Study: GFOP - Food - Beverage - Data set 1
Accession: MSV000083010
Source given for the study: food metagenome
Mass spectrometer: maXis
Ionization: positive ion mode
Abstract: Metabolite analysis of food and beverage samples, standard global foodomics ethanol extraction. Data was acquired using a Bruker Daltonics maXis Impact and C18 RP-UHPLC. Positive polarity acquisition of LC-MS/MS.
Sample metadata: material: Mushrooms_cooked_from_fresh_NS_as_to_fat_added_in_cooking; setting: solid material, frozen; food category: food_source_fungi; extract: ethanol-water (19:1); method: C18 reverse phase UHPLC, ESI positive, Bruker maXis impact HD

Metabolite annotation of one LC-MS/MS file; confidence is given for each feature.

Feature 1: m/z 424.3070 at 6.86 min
124.039 55 C6H6NO2+
125.043 6
140.034 3 C6H6NO3+
149.063 2
331.220 1
424.307 100 precursor
-> Composition C24H42NO5+; not identified further. (p = 0.91)

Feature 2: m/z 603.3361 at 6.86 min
203.055 4 C8H11O6+
239.237 2 C16H31O+
423.273 7 C22H40NaO6+
438.277 2
438.775 3
441.282 44 C22H42NaO7+
442.287 11
443.291 2
457.246 2
603.336 100 precursor
-> C28H52NaO12+; most likely C28H52O12 as [M+Na]+. No structure assigned. (p = 0.97)

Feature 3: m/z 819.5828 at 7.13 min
109.101 8 C8H13+
127.039 31 C6H7O3+
145.050 15 C6H9O4+
239.238 100 C16H31O+
240.241 16
257.249 9 C16H33O2+
383.281 46 C22H39O5+
384.283 13
401.291 78 C22H41O6+
402.294 19
-> Composition C44H83O13+; not identified further. (p = 0.98)

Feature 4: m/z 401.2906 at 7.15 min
81.071 18 C6H9+
85.101 27 C6H13+
95.086 63 C7H11+
97.028 100 C5H5O2+
99.044 49 C5H7O2+
109.028 26 C6H5O2+
109.101 41 C8H13+
123.117 18 C9H15+
127.039 42 C6H7O3+
239.237 40 C16H31O+
-> Composition C22H41O6+; not identified further. (p = 1.00) Co-elutes with 3, which gives this ion as a fragment: possibly formed in the source.

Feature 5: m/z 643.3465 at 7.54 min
184.073 1
311.111 25 C13H20NaO7+
312.117 3
316.232 2
355.226 24
356.229 7
441.282 1 C22H42NaO7+
622.028 3
643.346 100 precursor
-> C34H52NaO10+; most likely C34H52O10 as [M+Na]+. No structure assigned. Likely class: Prenol lipids. (p = 0.97)

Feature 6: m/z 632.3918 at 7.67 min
109.101 11 C8H13+
155.107 6 C9H15O2+
173.119 5
229.144 4 C12H21O4+
263.238 5 C18H31O+
306.282 4
337.276 3
491.374 100 C30H51O5+
492.377 36
493.381 5
-> Composition C32H59NO9P+; not identified further. (p = 0.97)

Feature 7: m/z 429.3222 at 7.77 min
85.101 21 C6H13+
95.086 41 C7H11+
97.029 68 C5H5O2+
99.044 41 C5H7O2+
109.029 25 C6H5O2+
109.101 34 C8H13+
123.117 18 C9H15+
127.039 48 C6H7O3+
267.268 31 C18H35O+
429.320 100 precursor
-> Composition C24H45O6+; not identified further. May be an in-source fragment. (p = 0.99)

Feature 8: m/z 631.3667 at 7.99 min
203.053 50 C6H12NaO6+
204.059 3
448.297 3
451.303 81 C24H44NaO6+
452.307 23
453.312 3
469.313 35 C24H46NaO7+
470.319 9
622.029 3
631.368 100 precursor
-> C30H56NaO12+; most likely C30H56O12 as [M+Na]+. No structure assigned. (p = 0.95).
Ranked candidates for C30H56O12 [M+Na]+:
  CCCCCCCCCCCCCCCCCC(=O)OCC1(OC2OC(CO)C(O)C(O)C2O)OC(CO)C(O)C1O (7%)
  CCCCCCCCCCCCCCCCCC(=O)OCC1OC(OC2(CO)OC(CO)C(O)C2O)C(O)C(O)C1O (5%)
  CCCCCCCCCCCCCCCCCC(=O)OCC1OC(OC2OC(CO)C(O)C(O)C2O)C(O)C(O)C1O (5%)
  CCCCCCCCCCCCCCCCCC(=O)OC1C(O)C(CO)OC1(CO)OC1OC(CO)C(O)C(O)C1O (4%)
  not listed (79%)

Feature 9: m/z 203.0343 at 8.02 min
91.054 18
119.050 15 C8H7O+
131.049 15 C9H7O+
132.052 4
147.044 100 C9H7O2+
148.047 5
159.044 11 C10H7O2+
175.039 6 C10H7O3+
203.034 29 precursor
-> C11H7O4+; most likely C11H6O4 as [M+H]+. No structure assigned. (p = 1.00).
Ranked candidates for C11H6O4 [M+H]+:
  Xanthotoxol, O=c1ccc2cc3ccoc3c(O)c2o1 (30%)
  Bergaptol, O=c1ccc2c(O)c3ccoc3cc2o1 (8%)
  not listed (62%)

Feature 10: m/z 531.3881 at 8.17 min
133.099 15
134.103 8
149.097 18 C10H13O+
186.106 7
337.206 5
531.388 100 precursor
-> C27H56NaO8+; most likely C27H56O8 as [M+Na]+. No structure assigned. Likely class: Organooxygen compounds. This ion alone may not settle the call. (p = 0.92)

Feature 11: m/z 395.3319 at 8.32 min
157.102 70 C12H13+
159.117 45 C12H15+
197.133 40 C15H17+
199.150 72
211.149 100 C16H19+
213.166 51
225.163 50 C17H21+
251.180 83 C19H23+
253.196 75 C19H25+
377.321 53 C28H41+
-> Composition C28H43O+; not identified further. (p = 1.00).
Ranked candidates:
  Cerevisterol, CC(C)C(C)C=CC(C)C1CCC2C3=CC(O)C4(O)CC(O)CCC4(C)C3CCC21C as [M+H-2H2O]+ (31%)
  ergosta-5,7,22,24(28)-tetraen-3beta-ol, C=C(C=CC(C)C1CCC2C3=CC=C4CC(O)CCC4(C)C3CCC21C)C(C)C as [M+H]+ (14%)
  2beta,3beta,12alpha-trihydroxyergosta-7,22-diene, CC(C)C(C)C=CC(C)C1CCC2C3=CCC4CC(O)C(O)CC4(C)C3CC(O)C21C as [M+H-2H2O]+ (6%)
  not listed (49%)

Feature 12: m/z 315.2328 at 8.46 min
93.070 28 C7H9+
107.086 29 C8H11+
131.086 19 C10H11+
143.087 16
145.101 18 C11H13+
147.116 20 C11H15+
149.059 17
149.132 43 C11H17+
157.102 16 C12H13+
315.231 100 precursor
-> Composition C21H31O2+; not identified further. (p = 0.99)

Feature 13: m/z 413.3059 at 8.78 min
135.080 20 C9H11O+
147.081 99 C10H11O+
149.096 38 C10H13O+
165.092 100 C10H13O2+
225.165 28 C17H21+
231.138 26 C15H19O2+
243.174 28 C17H23O+
253.160 20 C18H21O+
395.294 33 C27H39O2+
413.306 51 precursor
-> Composition C27H41O3+; not identified further. (p = 0.99).
Ranked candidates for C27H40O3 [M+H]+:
  CC(C)C(C)C=CC(C)C1CCC2C34C=CC5(CC(O)CCC5C3=CCC12C)OO4 (14%)
  not listed (86%)

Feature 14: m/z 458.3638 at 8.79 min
135.116 6 C10H15+
147.078 12
165.089 28
166.095 7
289.180 7 C18H25O3+
385.307 9
395.292 17
413.305 100 C27H41O3+
414.310 28
438.340 6
-> Best ion formula, uncertain: C29H48NO3+. (p = 0.90)

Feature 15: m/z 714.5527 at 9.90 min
258.243 17 C15H32NO2+
259.244 17
262.253 25 C18H32N+
276.269 100 C19H34N+
277.272 20
354.301 15 C21H40NO3+
516.477 33 C34H62NO2+
534.488 17 C34H64NO3+
575.505 87 C37H67O4+
576.507 27
-> C40H76NO9+; most likely C40H75NO9 as [M+H]+. No structure assigned. Likely class: Sphingolipids. (p = 0.96)

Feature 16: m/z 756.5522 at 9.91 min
117.090 2
124.996 3
184.073 100 C5H15NO4P+
185.078 7
447.296 2
451.338 2
563.377 2
756.545 8
-> [M+H]+ of PC 34:3, C42H78NO8P (rule-based lipid annotation). Sum composition; the individual chains are not resolved.

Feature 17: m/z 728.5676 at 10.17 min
259.243 15 C19H31+
272.259 17 C16H34NO2+
276.269 100 C19H34N+
277.272 19
294.280 11 C19H36NO+
368.316 17 C22H42NO3+
530.494 28 C35H64NO2+
531.497 11
548.505 18 C35H66NO3+
710.556 10 C41H76NO8+
-> [M+H]+ of HexCer 35:2;O3, C41H77NO9. (p = 0.96)
